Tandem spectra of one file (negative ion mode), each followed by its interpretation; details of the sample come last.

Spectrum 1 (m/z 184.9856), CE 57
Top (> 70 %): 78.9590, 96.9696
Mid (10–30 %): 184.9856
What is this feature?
Likely formula C3H7O7P ([M-H]-, ion C3H6O7P-). Estimated probability 0.97. Observed at 677 s.
Ranked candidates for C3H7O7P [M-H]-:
- 19% 3-phosphoglyceric acid, O=C(O)C(O)COP(=O)(O)O
- 11% 2-phosphoglyceric acid, O=C(O)C(CO)OP(=O)(O)O
- 70% none of these
Annotated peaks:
- 184.9856 = C3H6O7P- precursor
- 96.9696 = H2O4P-
- 78.9590 = O3P-

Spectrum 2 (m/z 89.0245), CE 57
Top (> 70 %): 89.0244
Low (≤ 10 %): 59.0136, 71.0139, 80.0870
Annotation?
Likely formula C3H6O3 ([M-H]-, ion C3H5O3-). Estimated probability 0.97. Observed at 677 s.
Ranked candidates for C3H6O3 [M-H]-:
- 32% Glyceraldehyde, O=CC(O)CO
- 13% 3-(hydroxymethyl)oxiran-2-ol, OCC1OC1O
- 12% 2-(hydroxymethyl)oxiran-2-ol, OCC1(O)CO1
- 6% Dihydroxyacetone, O=C(CO)CO
- 37% none of these
Annotated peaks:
- 89.0244 = C3H5O3- precursor
- 71.0139 = C3H3O2-
- 59.0136 = C2H3O2-

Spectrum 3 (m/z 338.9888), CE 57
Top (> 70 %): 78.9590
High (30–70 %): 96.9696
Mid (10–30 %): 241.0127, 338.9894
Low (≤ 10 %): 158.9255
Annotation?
Likely formula C6H14O12P2 ([M-H]-, ion C6H13O12P2-). Estimated probability 0.98. Observed at 679 s.
Ranked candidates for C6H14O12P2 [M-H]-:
- 30% Fosfructose, O=P(O)(O)OCC1OC(O)(COP(=O)(O)O)C(O)C1O
- 14% 1,6-di-O-phosphono-fructose, O=C(COP(=O)(O)O)C(O)C(O)C(O)COP(=O)(O)O
- 13% Fructose 2,6-bisphosphate, O=P(O)(O)OCC1OC(CO)(OP(=O)(O)O)C(O)C1O
- 43% none of these
Annotated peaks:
- 338.9894 = C6H13O12P2- precursor
- 241.0127 = C6H10O8P-
- 96.9696 = H2O4P-
- 78.9590 = O3P-

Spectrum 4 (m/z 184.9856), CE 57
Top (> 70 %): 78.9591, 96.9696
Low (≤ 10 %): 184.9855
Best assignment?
Likely formula C3H7O7P ([M-H]-, ion C3H6O7P-). Estimated probability 0.95. Observed at 681 s.
Ranked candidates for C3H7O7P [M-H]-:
- 15% 3-phosphoglyceric acid, O=C(O)C(O)COP(=O)(O)O
- 7% 2-phosphoglyceric acid, O=C(O)C(CO)OP(=O)(O)O
- 78% none of these
Annotated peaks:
- 184.9855 = C3H6O7P- precursor
- 96.9696 = H2O4P-
- 78.9591 = O3P-

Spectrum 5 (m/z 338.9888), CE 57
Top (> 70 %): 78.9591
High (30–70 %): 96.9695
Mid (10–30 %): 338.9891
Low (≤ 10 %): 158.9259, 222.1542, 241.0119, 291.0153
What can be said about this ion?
Likely formula C6H14O12P2 ([M-H]-, ion C6H13O12P2-). Estimated probability 0.98. Observed at 683 s.
Ranked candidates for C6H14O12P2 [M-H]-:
- 30% Fosfructose, O=P(O)(O)OCC1OC(O)(COP(=O)(O)O)C(O)C1O
- 14% 1,6-di-O-phosphono-fructose, O=C(COP(=O)(O)O)C(O)C(O)C(O)COP(=O)(O)O
- 13% Fructose 2,6-bisphosphate, O=P(O)(O)OCC1OC(CO)(OP(=O)(O)O)C(O)C1O
- 43% none of these
Annotated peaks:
- 338.9891 = C6H13O12P2- precursor
- 241.0119 = C6H10O8P-
- 96.9695 = H2O4P-
- 78.9591 = O3P-

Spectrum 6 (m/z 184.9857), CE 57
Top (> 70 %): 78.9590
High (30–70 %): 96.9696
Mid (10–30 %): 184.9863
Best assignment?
Likely formula C3H7O7P ([M-H]-, ion C3H6O7P-). Estimated probability 0.94. Observed at 685 s.
Ranked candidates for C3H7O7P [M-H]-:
- 38% 3-phosphoglyceric acid, O=C(O)C(O)COP(=O)(O)O
- 22% 2-phosphoglyceric acid, O=C(O)C(CO)OP(=O)(O)O
- 6% phosphono 2,3-dihydroxypropanoate, O=C(OP(=O)(O)O)C(O)CO
- 34% none of these
Annotated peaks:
- 184.9863 = C3H6O7P- precursor
- 96.9696 = H2O4P-
- 78.9590 = O3P-

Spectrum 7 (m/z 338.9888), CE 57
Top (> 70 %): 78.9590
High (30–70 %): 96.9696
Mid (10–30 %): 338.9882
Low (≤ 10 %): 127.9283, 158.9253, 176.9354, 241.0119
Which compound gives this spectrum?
Likely formula C6H14O12P2 ([M-H]-, ion C6H13O12P2-). Estimated probability 0.98. Observed at 687 s.
Ranked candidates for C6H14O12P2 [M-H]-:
- 30% Fosfructose, O=P(O)(O)OCC1OC(O)(COP(=O)(O)O)C(O)C1O
- 14% 1,6-di-O-phosphono-fructose, O=C(COP(=O)(O)O)C(O)C(O)C(O)COP(=O)(O)O
- 13% Fructose 2,6-bisphosphate, O=P(O)(O)OCC1OC(CO)(OP(=O)(O)O)C(O)C1O
- 43% none of these
Annotated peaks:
- 338.9882 = C6H13O12P2- precursor
- 241.0119 = C6H10O8P-
- 96.9696 = H2O4P-
- 78.9590 = O3P-

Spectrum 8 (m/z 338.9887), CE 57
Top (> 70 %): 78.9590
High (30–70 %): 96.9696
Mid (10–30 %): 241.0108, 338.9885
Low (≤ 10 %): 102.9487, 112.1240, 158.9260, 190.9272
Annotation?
Likely formula C6H14O12P2 ([M-H]-, ion C6H13O12P2-). Estimated probability 0.97. Observed at 692 s.
Ranked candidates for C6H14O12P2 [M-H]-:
- 30% Fosfructose, O=P(O)(O)OCC1OC(O)(COP(=O)(O)O)C(O)C1O
- 14% 1,6-di-O-phosphono-fructose, O=C(COP(=O)(O)O)C(O)C(O)C(O)COP(=O)(O)O
- 13% Fructose 2,6-bisphosphate, O=P(O)(O)OCC1OC(CO)(OP(=O)(O)O)C(O)C1O
- 43% none of these
Annotated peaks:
- 338.9885 = C6H13O12P2- precursor
- 241.0108 = C6H10O8P-
- 96.9696 = H2O4P-
- 78.9590 = O3P-

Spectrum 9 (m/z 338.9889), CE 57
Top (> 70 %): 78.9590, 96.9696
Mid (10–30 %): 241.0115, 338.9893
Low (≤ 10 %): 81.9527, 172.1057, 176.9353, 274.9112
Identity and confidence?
Likely formula C6H14O12P2 ([M-H]-, ion C6H13O12P2-). Estimated probability 0.98. Observed at 696 s.
Ranked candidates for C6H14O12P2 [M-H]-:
- 30% Fosfructose, O=P(O)(O)OCC1OC(O)(COP(=O)(O)O)C(O)C1O
- 14% 1,6-di-O-phosphono-fructose, O=C(COP(=O)(O)O)C(O)C(O)C(O)COP(=O)(O)O
- 13% Fructose 2,6-bisphosphate, O=P(O)(O)OCC1OC(CO)(OP(=O)(O)O)C(O)C1O
- 43% none of these
Annotated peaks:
- 338.9893 = C6H13O12P2- precursor
- 241.0115 = C6H10O8P-
- 96.9696 = H2O4P-
- 78.9590 = O3P-

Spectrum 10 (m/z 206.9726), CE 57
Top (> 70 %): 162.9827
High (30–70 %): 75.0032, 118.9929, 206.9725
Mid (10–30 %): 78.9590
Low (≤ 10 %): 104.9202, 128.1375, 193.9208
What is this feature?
Unassigned. Observed at 698 s.

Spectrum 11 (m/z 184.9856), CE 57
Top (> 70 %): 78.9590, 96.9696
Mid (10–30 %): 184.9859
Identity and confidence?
Likely formula C3H7O7P ([M-H]-, ion C3H6O7P-). Estimated probability 0.96. Observed at 698 s.
Ranked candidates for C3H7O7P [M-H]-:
- 38% 3-phosphoglyceric acid, O=C(O)C(O)COP(=O)(O)O
- 22% 2-phosphoglyceric acid, O=C(O)C(CO)OP(=O)(O)O
- 5% phosphono 2,3-dihydroxypropanoate, O=C(OP(=O)(O)O)C(O)CO
- 35% none of these
Annotated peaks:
- 184.9859 = C3H6O7P- precursor
- 96.9696 = H2O4P-
- 78.9590 = O3P-

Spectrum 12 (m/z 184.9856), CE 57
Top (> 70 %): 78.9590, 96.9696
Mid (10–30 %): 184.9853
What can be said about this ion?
Likely formula C3H7O7P ([M-H]-, ion C3H6O7P-). Estimated probability 0.99. Observed at 702 s.
Ranked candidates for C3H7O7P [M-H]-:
- 30% 3-phosphoglyceric acid, O=C(O)C(O)COP(=O)(O)O
- 25% 2-phosphoglyceric acid, O=C(O)C(CO)OP(=O)(O)O
- 7% phosphono 2,3-dihydroxypropanoate, O=C(OP(=O)(O)O)C(O)CO
- 38% none of these
Annotated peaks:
- 184.9853 = C3H6O7P- precursor
- 96.9696 = H2O4P-
- 78.9590 = O3P-

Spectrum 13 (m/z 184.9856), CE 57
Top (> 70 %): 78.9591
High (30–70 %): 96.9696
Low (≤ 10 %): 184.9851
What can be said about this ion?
Likely formula C3H7O7P ([M-H]-, ion C3H6O7P-). Estimated probability 0.96. Observed at 707 s.
Ranked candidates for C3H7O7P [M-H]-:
- 19% 3-phosphoglyceric acid, O=C(O)C(O)COP(=O)(O)O
- 11% 2-phosphoglyceric acid, O=C(O)C(CO)OP(=O)(O)O
- 70% none of these
Annotated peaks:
- 184.9851 = C3H6O7P- precursor
- 96.9696 = H2O4P-
- 78.9591 = O3P-

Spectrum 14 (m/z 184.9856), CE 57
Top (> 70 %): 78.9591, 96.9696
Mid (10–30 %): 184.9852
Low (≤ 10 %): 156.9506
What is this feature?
Likely formula C3H7O7P ([M-H]-, ion C3H6O7P-). Estimated probability 0.99. Observed at 711 s.
Ranked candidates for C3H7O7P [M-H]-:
- 30% 3-phosphoglyceric acid, O=C(O)C(O)COP(=O)(O)O
- 25% 2-phosphoglyceric acid, O=C(O)C(CO)OP(=O)(O)O
- 7% phosphono 2,3-dihydroxypropanoate, O=C(OP(=O)(O)O)C(O)CO
- 38% none of these
Annotated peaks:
- 184.9852 = C3H6O7P- precursor
- 96.9696 = H2O4P-
- 78.9591 = O3P-

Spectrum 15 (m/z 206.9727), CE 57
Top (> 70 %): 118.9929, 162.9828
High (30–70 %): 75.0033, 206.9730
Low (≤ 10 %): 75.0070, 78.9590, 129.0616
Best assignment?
Unknown. Observed at 715 s.

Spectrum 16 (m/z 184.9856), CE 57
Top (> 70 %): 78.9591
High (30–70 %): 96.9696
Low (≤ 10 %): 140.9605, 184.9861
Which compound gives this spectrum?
Likely formula C3H7O7P ([M-H]-, ion C3H6O7P-). Estimated probability 0.99. Observed at 716 s.
Ranked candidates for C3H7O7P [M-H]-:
- 30% 3-phosphoglyceric acid, O=C(O)C(O)COP(=O)(O)O
- 25% 2-phosphoglyceric acid, O=C(O)C(CO)OP(=O)(O)O
- 7% phosphono 2,3-dihydroxypropanoate, O=C(OP(=O)(O)O)C(O)CO
- 38% none of these
Annotated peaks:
- 184.9861 = C3H6O7P- precursor
- 96.9696 = H2O4P-
- 78.9591 = O3P-

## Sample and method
Organism: Homo sapiens
Mass spectrometer: Thermo Q Exactive HF hybrid Orbitrap
Sample metadata: time: 4 days; material: A549 cells; strain: A549; treatment: mock infection (DMEM only); genotype: Human
Dataset: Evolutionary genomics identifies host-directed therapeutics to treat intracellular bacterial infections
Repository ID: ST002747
